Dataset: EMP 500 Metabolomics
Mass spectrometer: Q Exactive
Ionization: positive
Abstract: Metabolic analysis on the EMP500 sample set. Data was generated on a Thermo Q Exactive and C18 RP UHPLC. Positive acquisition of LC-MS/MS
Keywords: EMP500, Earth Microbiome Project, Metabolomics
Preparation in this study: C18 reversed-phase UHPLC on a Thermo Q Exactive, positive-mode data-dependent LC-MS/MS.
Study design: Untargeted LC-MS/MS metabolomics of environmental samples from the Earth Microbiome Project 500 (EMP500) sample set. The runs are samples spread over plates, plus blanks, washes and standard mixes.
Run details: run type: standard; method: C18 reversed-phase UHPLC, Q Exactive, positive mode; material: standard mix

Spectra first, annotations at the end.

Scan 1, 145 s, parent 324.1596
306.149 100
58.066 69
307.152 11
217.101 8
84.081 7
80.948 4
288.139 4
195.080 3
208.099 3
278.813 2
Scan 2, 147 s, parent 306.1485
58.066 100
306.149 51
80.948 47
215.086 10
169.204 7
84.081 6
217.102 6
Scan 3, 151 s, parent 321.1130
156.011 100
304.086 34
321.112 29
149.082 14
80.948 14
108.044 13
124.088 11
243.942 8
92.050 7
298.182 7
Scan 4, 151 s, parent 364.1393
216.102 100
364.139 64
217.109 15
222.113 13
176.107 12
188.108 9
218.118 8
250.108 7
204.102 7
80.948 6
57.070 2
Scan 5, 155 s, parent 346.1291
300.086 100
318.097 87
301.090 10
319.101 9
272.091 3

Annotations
1 (324.1596): C20H22NO3+; most likely C20H21NO3 as [M+H]+. No structure assigned.
2 (306.1485): The ion is C20H20NO2+. This ion alone may not settle the call.
3 (321.1130): C13H17N6O2S+; most likely C13H16N6O2S as [M+H]+. No structure assigned. Likely class: Benzene and substituted derivatives.
Candidates for C13H16N6O2S [M+H]+, with the chance of each: Cc1cc(C)nc(NC(N)=NS(=O)(=O)c2ccc(N)cc2)n1 (in silico) (23%) | something else (77%)
4 (364.1393): Level 4: C18H22NO7+.
5 (346.1291): C18H20NO6+; most likely C18H19NO6 as [M+H]+. No structure assigned.
